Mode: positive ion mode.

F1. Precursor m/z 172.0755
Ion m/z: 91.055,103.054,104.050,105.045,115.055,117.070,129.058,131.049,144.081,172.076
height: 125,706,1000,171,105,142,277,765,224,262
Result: The ion is C11H10NO+. (p = 0.99). Elutes at 19.1 min.
Peak formulas, by exact mass: 91.055 C7H7+; 103.054 C8H7+; 104.050 C7H6N+; 115.055 C9H7+; 117.070 C9H9+; 129.058 C9H7N+•; 131.049 C9H7O+; 144.081 C10H10N+; 172.076 C11H10NO+ precursor

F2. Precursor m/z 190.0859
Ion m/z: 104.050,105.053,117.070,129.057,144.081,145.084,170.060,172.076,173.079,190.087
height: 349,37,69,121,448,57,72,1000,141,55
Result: C11H12NO2+; most likely C11H11NO2 as [M+H]+. No structure assigned. (p = 0.97). Elutes at 19.1 min.
Peak formulas, by exact mass: 104.050 C7H6N+; 117.070 C9H9+; 129.057 C9H7N+•; 144.081 C10H10N+; 172.076 C11H10NO+; 190.087 C11H12NO2+ precursor

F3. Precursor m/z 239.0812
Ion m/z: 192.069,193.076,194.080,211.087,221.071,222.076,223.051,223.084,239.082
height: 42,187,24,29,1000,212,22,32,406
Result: C14H11N2O2+; most likely C14H10N2O2 as [M+H]+. No structure assigned. (p = 0.98). Elutes at 19.2 min.
Peak formulas, by exact mass: 193.076 C13H9N2+; 221.071 C14H9N2O+; 239.082 C14H11N2O2+ precursor
Structure candidates for C14H10N2O2 [M+H]+, most likely first: 6-methylphenazine-1-carboxylic acid, Cc1cccc2nc3c(C(=O)O)cccc3nc12: 14%; CC(=O)c1cccc2nc3c(O)cccc3nc12 (in silico): 13%; 1-(2-hydroxyphenazin-1-yl)ethanone, CC(=O)c1c(O)ccc2nc3ccccc3nc12: 4%; something else: 69%

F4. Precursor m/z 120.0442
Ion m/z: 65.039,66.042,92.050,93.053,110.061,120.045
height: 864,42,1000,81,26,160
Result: The ion is C7H6NO+. (p = 1.00). Elutes at 19.2 min.
Peak formulas, by exact mass: 65.039 C5H5+; 92.050 C6H6N+; 120.045 C7H6NO+ precursor

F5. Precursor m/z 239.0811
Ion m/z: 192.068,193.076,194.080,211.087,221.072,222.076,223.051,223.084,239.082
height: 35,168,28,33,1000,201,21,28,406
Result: C14H11N2O2+; most likely C14H10N2O2 as [M+H]+. No structure assigned. (p = 0.98). Elutes at 19.3 min.
Peak formulas, by exact mass: 193.076 C13H9N2+; 221.072 C14H9N2O+; 239.082 C14H11N2O2+ precursor
Structure candidates for C14H10N2O2 [M+H]+, most likely first: 6-methylphenazine-1-carboxylic acid, Cc1cccc2nc3c(C(=O)O)cccc3nc12: 14%; CC(=O)c1cccc2nc3c(O)cccc3nc12 (in silico): 13%; 1-(2-hydroxyphenazin-1-yl)ethanone, CC(=O)c1c(O)ccc2nc3ccccc3nc12: 4%; something else: 69%

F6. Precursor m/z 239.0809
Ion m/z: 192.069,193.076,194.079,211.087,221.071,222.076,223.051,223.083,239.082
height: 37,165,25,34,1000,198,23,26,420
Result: C14H11N2O2+; most likely C14H10N2O2 as [M+H]+. No structure assigned. (p = 0.98). Elutes at 19.3 min.
Peak formulas, by exact mass: 193.076 C13H9N2+; 221.071 C14H9N2O+; 239.082 C14H11N2O2+ precursor
Structure candidates for C14H10N2O2 [M+H]+, most likely first: 6-methylphenazine-1-carboxylic acid, Cc1cccc2nc3c(C(=O)O)cccc3nc12: 14%; CC(=O)c1cccc2nc3c(O)cccc3nc12 (in silico): 13%; 1-(2-hydroxyphenazin-1-yl)ethanone, CC(=O)c1c(O)ccc2nc3ccccc3nc12: 4%; something else: 69%

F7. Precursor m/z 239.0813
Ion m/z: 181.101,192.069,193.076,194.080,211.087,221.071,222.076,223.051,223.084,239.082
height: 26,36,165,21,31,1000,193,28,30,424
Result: C14H11N2O2+; most likely C14H10N2O2 as [M+H]+. No structure assigned. (p = 0.98). Elutes at 19.3 min.
Peak formulas, by exact mass: 193.076 C13H9N2+; 221.071 C14H9N2O+; 239.082 C14H11N2O2+ precursor
Structure candidates for C14H10N2O2 [M+H]+, most likely first: 6-methylphenazine-1-carboxylic acid, Cc1cccc2nc3c(C(=O)O)cccc3nc12: 14%; CC(=O)c1cccc2nc3c(O)cccc3nc12 (in silico): 13%; 1-(2-hydroxyphenazin-1-yl)ethanone, CC(=O)c1c(O)ccc2nc3ccccc3nc12: 4%; something else: 69%

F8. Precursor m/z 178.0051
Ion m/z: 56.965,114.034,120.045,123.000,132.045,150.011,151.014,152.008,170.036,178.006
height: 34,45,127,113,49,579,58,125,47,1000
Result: The ion is C9H5ClNO+. (p = 0.97). Elutes at 19.4 min.
Peak formulas, by exact mass: 123.000 C7H4Cl+; 150.011 C8H5ClN+; 178.006 C9H5ClNO+ precursor

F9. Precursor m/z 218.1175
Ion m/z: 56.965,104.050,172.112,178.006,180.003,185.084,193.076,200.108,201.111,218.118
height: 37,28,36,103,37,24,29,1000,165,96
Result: C13H16NO2+; most likely C13H15NO2 as [M+H]+. No structure assigned. (p = 0.93). Elutes at 19.4 min.
Peak formulas, by exact mass: 200.108 C13H14NO+; 218.118 C13H16NO2+ precursor
Structure candidates for C13H15NO2 [M+H]+, most likely first: 4-(1H-indol-3-yl)-3-methylbutanoic acid, CC(CC(=O)O)Cc1c[nH]c2ccccc12: 7%; 1-hydroxy-1-(1H-indol-3-yl)-3-methylbutan-2-one, CC(C)C(=O)C(O)c1c[nH]c2ccccc12: 7%; something else: 86%

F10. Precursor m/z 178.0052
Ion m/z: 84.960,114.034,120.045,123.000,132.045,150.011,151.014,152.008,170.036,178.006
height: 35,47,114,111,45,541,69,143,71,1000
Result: The ion is C9H5ClNO+. (p = 0.97). Elutes at 19.4 min.
Peak formulas, by exact mass: 123.000 C7H4Cl+; 150.011 C8H5ClN+; 178.006 C9H5ClNO+ precursor

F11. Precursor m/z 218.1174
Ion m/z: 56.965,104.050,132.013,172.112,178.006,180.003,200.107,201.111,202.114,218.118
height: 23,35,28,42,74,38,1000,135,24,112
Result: C13H16NO2+; most likely C13H15NO2 as [M+H]+. No structure assigned. (p = 0.93). Elutes at 19.4 min.
Peak formulas, by exact mass: 172.112 C12H14N+; 200.107 C13H14NO+; 218.118 C13H16NO2+ precursor
Structure candidates for C13H15NO2 [M+H]+, most likely first: 4-(1H-indol-3-yl)-3-methylbutanoic acid, CC(CC(=O)O)Cc1c[nH]c2ccccc12: 7%; 1-hydroxy-1-(1H-indol-3-yl)-3-methylbutan-2-one, CC(C)C(=O)C(O)c1c[nH]c2ccccc12: 7%; something else: 86%

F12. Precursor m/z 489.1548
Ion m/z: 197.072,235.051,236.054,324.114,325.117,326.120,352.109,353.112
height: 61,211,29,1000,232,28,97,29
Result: C29H21N4O4+; most likely C29H20N4O4 as [M+H]+. No structure assigned. (p = 0.96). Elutes at 19.4 min.
Peak formulas, by exact mass: 197.072 C12H9N2O+; 324.114 C21H14N3O+; 352.109 C22H14N3O2+

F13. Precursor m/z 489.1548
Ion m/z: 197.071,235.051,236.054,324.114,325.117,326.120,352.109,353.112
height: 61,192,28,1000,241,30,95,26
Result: C29H21N4O4+; most likely C29H20N4O4 as [M+H]+. No structure assigned. Likely class: Benzene and substituted derivatives. (p = 0.96). Elutes at 19.4 min.
Peak formulas, by exact mass: 197.071 C12H9N2O+; 324.114 C21H14N3O+; 352.109 C22H14N3O2+

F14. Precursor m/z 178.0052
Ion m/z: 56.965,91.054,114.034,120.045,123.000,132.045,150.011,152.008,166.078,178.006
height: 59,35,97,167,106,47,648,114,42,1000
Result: The ion is C9H5ClNO+. (p = 0.97). Elutes at 19.4 min.
Peak formulas, by exact mass: 123.000 C7H4Cl+; 150.011 C8H5ClN+; 178.006 C9H5ClNO+ precursor

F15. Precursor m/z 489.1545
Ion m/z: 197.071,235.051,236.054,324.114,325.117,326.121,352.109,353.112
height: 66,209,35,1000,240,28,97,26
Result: C29H21N4O4+; most likely C29H20N4O4 as [M+H]+. No structure assigned. Likely class: Benzene and substituted derivatives. (p = 0.96). Elutes at 19.5 min.
Peak formulas, by exact mass: 197.071 C12H9N2O+; 324.114 C21H14N3O+; 352.109 C22H14N3O2+

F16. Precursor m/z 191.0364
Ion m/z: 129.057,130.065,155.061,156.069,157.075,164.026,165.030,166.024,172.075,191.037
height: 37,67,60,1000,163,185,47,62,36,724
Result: The ion is C10H8ClN2+. May be an in-source fragment. (p = 0.97). Elutes at 19.6 min.
Peak formulas, by exact mass: 130.065 C9H8N+; 155.061 C10H7N2+; 156.069 C10H8N2+•; 164.026 C9H7ClN+; 191.037 C10H8ClN2+ precursor

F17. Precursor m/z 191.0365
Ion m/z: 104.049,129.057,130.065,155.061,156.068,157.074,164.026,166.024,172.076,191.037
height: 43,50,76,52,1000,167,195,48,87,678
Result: The ion is C10H8ClN2+. May be an in-source fragment. (p = 0.97). Elutes at 19.6 min.
Peak formulas, by exact mass: 104.049 C7H6N+; 130.065 C9H8N+; 155.061 C10H7N2+; 156.068 C10H8N2+•; 164.026 C9H7ClN+; 191.037 C10H8ClN2+ precursor

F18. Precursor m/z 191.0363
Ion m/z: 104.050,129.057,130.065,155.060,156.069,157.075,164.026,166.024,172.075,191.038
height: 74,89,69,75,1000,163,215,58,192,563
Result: The ion is C10H8ClN2+. May be an in-source fragment. (p = 0.97). Elutes at 19.6 min.
Peak formulas, by exact mass: 104.050 C7H6N+; 130.065 C9H8N+; 155.060 C10H7N2+; 156.069 C10H8N2+•; 164.026 C9H7ClN+; 191.038 C10H8ClN2+ precursor

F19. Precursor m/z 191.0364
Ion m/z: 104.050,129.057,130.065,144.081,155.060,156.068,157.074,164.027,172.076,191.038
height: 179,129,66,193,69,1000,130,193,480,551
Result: The ion is C10H8ClN2+. May be an in-source fragment. (p = 0.97). Elutes at 19.6 min.
Peak formulas, by exact mass: 104.050 C7H6N+; 129.057 C9H7N+•; 130.065 C9H8N+; 155.060 C10H7N2+; 156.068 C10H8N2+•; 164.027 C9H7ClN+; 191.038 C10H8ClN2+ precursor

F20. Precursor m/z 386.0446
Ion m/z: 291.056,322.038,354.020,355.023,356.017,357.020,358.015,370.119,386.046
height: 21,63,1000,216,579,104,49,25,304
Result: C19H14Cl2N3O2+; most likely C19H13Cl2N3O2 as [M+H]+. No structure assigned. (p = 0.95). Elutes at 19.7 min.
Peak formulas, by exact mass: 354.020 C18H10Cl2N3O+; 358.015 C17H10Cl2N3O2+; 386.046 C19H14Cl2N3O2+ precursor

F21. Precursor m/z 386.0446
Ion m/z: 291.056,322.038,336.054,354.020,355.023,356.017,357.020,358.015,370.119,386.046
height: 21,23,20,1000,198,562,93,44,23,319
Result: C19H14Cl2N3O2+; most likely C19H13Cl2N3O2 as [M+H]+. No structure assigned. (p = 0.95). Elutes at 19.7 min.
Peak formulas, by exact mass: 354.020 C18H10Cl2N3O+; 358.015 C17H10Cl2N3O2+; 386.046 C19H14Cl2N3O2+ precursor

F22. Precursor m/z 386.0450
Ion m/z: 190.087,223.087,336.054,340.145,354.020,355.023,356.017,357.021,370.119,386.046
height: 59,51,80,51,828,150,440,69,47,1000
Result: C19H14Cl2N3O2+; most likely C19H13Cl2N3O2 as [M+H]+. No structure assigned. (p = 0.94). Elutes at 19.7 min.
Peak formulas, by exact mass: 190.087 C11H12NO2+; 223.087 C14H11N2O+; 336.054 C18H11ClN3O2+; 354.020 C18H10Cl2N3O+; 386.046 C19H14Cl2N3O2+ precursor

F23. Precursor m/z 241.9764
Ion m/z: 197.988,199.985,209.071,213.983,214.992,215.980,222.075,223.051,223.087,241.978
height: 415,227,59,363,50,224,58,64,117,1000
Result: C10H6Cl2NO2+; most likely C10H5Cl2NO2 as [M+H]+. No structure assigned. (p = 0.96). Elutes at 19.8 min.
Peak formulas, by exact mass: 197.988 C9H6Cl2N+; 213.983 C9H6Cl2NO+; 241.978 C10H6Cl2NO2+ precursor

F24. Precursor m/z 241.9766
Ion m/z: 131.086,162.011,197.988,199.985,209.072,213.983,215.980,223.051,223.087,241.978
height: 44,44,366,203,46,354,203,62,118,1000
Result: C10H6Cl2NO2+; most likely C10H5Cl2NO2 as [M+H]+. No structure assigned. (p = 0.96). Elutes at 19.8 min.
Peak formulas, by exact mass: 162.011 C9H5ClN+; 197.988 C9H6Cl2N+; 213.983 C9H6Cl2NO+; 241.978 C10H6Cl2NO2+ precursor

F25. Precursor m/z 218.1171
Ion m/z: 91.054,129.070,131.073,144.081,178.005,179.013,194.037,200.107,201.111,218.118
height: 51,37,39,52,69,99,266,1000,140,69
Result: C13H16NO2+; most likely C13H15NO2 as [M+H]+. No structure assigned. (p = 0.90). Elutes at 19.9 min.
Peak formulas, by exact mass: 91.054 C7H7+; 144.081 C10H10N+; 200.107 C13H14NO+; 218.118 C13H16NO2+ precursor
Structure candidates for C13H15NO2 [M+H]+, most likely first: Securinine, O=C1C=C2C=CC3CC2(O1)C1CCCCN31: 7%; CC=C1CC2C(=O)n3cccc3C(O)C2C1: 3%; something else: 90%

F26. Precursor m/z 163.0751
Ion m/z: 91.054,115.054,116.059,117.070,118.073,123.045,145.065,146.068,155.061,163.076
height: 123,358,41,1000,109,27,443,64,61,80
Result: C10H11O2+; most likely C10H10O2 as [M+H]+. No structure assigned. (p = 0.96). Elutes at 20.0 min.
Peak formulas, by exact mass: 91.054 C7H7+; 115.054 C9H7+; 117.070 C9H9+; 145.065 C10H9O+; 163.076 C10H11O2+ precursor

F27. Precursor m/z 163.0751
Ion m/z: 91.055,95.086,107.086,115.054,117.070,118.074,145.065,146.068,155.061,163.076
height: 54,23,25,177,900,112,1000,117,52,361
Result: C10H11O2+; most likely C10H10O2 as [M+H]+. No structure assigned. (p = 0.95). Elutes at 20.0 min.
Peak formulas, by exact mass: 91.055 C7H7+; 115.054 C9H7+; 117.070 C9H9+; 145.065 C10H9O+; 163.076 C10H11O2+ precursor

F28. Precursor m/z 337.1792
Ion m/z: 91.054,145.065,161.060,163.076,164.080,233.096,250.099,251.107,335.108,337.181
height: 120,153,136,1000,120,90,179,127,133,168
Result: Ion formula probably C22H25O3+. (p = 0.90). Elutes at 20.0 min.
Peak formulas, by exact mass: 91.054 C7H7+; 145.065 C10H9O+; 161.060 C10H9O2+; 163.076 C10H11O2+; 233.096 C17H13O+; 250.099 C17H14O2+•; 251.107 C17H15O2+; 337.181 C22H25O3+ precursor

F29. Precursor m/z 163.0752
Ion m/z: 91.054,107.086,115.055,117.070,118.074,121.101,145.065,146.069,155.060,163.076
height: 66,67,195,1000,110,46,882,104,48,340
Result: C10H11O2+; most likely C10H10O2 as [M+H]+. No structure assigned. (p = 0.94). Elutes at 20.0 min.
Peak formulas, by exact mass: 91.054 C7H7+; 107.086 C8H11+; 115.055 C9H7+; 117.070 C9H9+; 145.065 C10H9O+

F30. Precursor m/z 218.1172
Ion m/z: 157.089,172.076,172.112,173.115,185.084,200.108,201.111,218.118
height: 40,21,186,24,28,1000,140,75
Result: C13H16NO2+; most likely C13H15NO2 as [M+H]+. No structure assigned. (p = 0.95). Elutes at 20.3 min.
Peak formulas, by exact mass: 172.112 C12H14N+; 200.108 C13H14NO+; 218.118 C13H16NO2+ precursor
Structure candidates for C13H15NO2 [M+H]+, most likely first: 4-(1H-indol-3-yl)-3-methylbutanoic acid, CC(CC(=O)O)Cc1c[nH]c2ccccc12: 11%; 1-hydroxy-1-(1H-indol-3-yl)-3-methylbutan-2-one, CC(C)C(=O)C(O)c1c[nH]c2ccccc12: 11%; something else: 78%

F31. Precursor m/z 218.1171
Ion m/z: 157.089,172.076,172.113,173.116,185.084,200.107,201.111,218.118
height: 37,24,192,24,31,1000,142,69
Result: C13H16NO2+; most likely C13H15NO2 as [M+H]+. No structure assigned. (p = 0.94). Elutes at 20.3 min.
Peak formulas, by exact mass: 172.113 C12H14N+; 200.107 C13H14NO+; 218.118 C13H16NO2+ precursor
Structure candidates for C13H15NO2 [M+H]+, most likely first: 4-(1H-indol-3-yl)-3-methylbutanoic acid, CC(CC(=O)O)Cc1c[nH]c2ccccc12: 10%; 1-hydroxy-1-(1H-indol-3-yl)-3-methylbutan-2-one, CC(C)C(=O)C(O)c1c[nH]c2ccccc12: 10%; something else: 80%

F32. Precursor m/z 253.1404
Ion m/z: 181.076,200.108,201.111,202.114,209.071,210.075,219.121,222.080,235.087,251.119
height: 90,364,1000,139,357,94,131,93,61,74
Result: No confident match or formula. Elutes at 20.3 min.

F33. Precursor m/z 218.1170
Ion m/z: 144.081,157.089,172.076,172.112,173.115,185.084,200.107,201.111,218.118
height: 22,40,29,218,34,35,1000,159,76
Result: C13H16NO2+; most likely C13H15NO2 as [M+H]+. No structure assigned. (p = 0.94). Elutes at 20.3 min.
Peak formulas, by exact mass: 172.112 C12H14N+; 200.107 C13H14NO+; 218.118 C13H16NO2+ precursor
Structure candidates for C13H15NO2 [M+H]+, most likely first: 4-(1H-indol-3-yl)-3-methylbutanoic acid, CC(CC(=O)O)Cc1c[nH]c2ccccc12: 10%; 1-hydroxy-1-(1H-indol-3-yl)-3-methylbutan-2-one, CC(C)C(=O)C(O)c1c[nH]c2ccccc12: 10%; something else: 80%

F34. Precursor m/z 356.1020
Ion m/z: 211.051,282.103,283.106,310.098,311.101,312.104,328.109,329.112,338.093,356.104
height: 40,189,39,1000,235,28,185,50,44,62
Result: C21H14N3O3+; most likely C21H13N3O3 as [M+H]+. No structure assigned. (p = 0.99). Elutes at 20.3 min.
Peak formulas, by exact mass: 211.051 C12H7N2O2+; 282.103 C19H12N3+; 310.098 C20H12N3O+; 328.109 C20H14N3O2+; 338.093 C21H12N3O2+; 356.104 C21H14N3O3+ precursor
Structure candidates for C21H13N3O3 [M+H]+, most likely first: Pityriacitrin B, O=C(O)c1cc2c([nH]c3ccccc32)c(C(=O)c2c[nH]c3ccccc23)n1: 43%; O=C(O)c1cc2c([nH]c3ccccc32)c(=O)c(-c2c[nH]c3ccccc23)n1: 10%; something else: 47%

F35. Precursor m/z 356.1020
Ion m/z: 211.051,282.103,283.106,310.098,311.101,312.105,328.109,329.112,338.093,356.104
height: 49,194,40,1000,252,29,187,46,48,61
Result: C21H14N3O3+; most likely C21H13N3O3 as [M+H]+. No structure assigned. (p = 0.99). Elutes at 20.3 min.
Peak formulas, by exact mass: 211.051 C12H7N2O2+; 282.103 C19H12N3+; 310.098 C20H12N3O+; 328.109 C20H14N3O2+; 338.093 C21H12N3O2+; 356.104 C21H14N3O3+ precursor
Structure candidates for C21H13N3O3 [M+H]+, most likely first: Pityriacitrin B, O=C(O)c1cc2c([nH]c3ccccc32)c(C(=O)c2c[nH]c3ccccc23)n1: 43%; O=C(O)c1cc2c([nH]c3ccccc32)c(=O)c(-c2c[nH]c3ccccc23)n1: 10%; something else: 47%

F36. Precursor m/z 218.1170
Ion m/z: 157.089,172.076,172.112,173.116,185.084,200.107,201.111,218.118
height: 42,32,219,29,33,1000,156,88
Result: C13H16NO2+; most likely C13H15NO2 as [M+H]+. No structure assigned. (p = 0.94). Elutes at 20.3 min.
Peak formulas, by exact mass: 172.112 C12H14N+; 200.107 C13H14NO+; 218.118 C13H16NO2+ precursor
Structure candidates for C13H15NO2 [M+H]+, most likely first: 4-(1H-indol-3-yl)-3-methylbutanoic acid, CC(CC(=O)O)Cc1c[nH]c2ccccc12: 10%; 1-hydroxy-1-(1H-indol-3-yl)-3-methylbutan-2-one, CC(C)C(=O)C(O)c1c[nH]c2ccccc12: 10%; something else: 80%

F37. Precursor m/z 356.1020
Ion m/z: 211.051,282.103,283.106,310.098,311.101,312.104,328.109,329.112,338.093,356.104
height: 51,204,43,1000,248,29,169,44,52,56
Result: C21H14N3O3+; most likely C21H13N3O3 as [M+H]+. No structure assigned. (p = 0.99). Elutes at 20.4 min.
Peak formulas, by exact mass: 211.051 C12H7N2O2+; 282.103 C19H12N3+; 310.098 C20H12N3O+; 328.109 C20H14N3O2+; 338.093 C21H12N3O2+; 356.104 C21H14N3O3+ precursor
Structure candidates for C21H13N3O3 [M+H]+, most likely first: Pityriacitrin B, O=C(O)c1cc2c([nH]c3ccccc32)c(C(=O)c2c[nH]c3ccccc23)n1: 43%; O=C(O)c1cc2c([nH]c3ccccc32)c(=O)c(-c2c[nH]c3ccccc23)n1: 10%; something else: 47%

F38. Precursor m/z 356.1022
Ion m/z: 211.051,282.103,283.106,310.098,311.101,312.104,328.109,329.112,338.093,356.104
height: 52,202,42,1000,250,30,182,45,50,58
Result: C21H14N3O3+; most likely C21H13N3O3 as [M+H]+. No structure assigned. (p = 0.99). Elutes at 20.4 min.
Peak formulas, by exact mass: 211.051 C12H7N2O2+; 282.103 C19H12N3+; 310.098 C20H12N3O+; 328.109 C20H14N3O2+; 338.093 C21H12N3O2+; 356.104 C21H14N3O3+ precursor
Structure candidates for C21H13N3O3 [M+H]+, most likely first: Pityriacitrin B, O=C(O)c1cc2c([nH]c3ccccc32)c(C(=O)c2c[nH]c3ccccc23)n1: 43%; O=C(O)c1cc2c([nH]c3ccccc32)c(=O)c(-c2c[nH]c3ccccc23)n1: 10%; something else: 47%

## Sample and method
Species: Pseudomonas aurantiaca
MS platform: maXis
Preparation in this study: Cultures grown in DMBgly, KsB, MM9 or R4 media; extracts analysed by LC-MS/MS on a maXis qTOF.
Strain: PB-St2
Project: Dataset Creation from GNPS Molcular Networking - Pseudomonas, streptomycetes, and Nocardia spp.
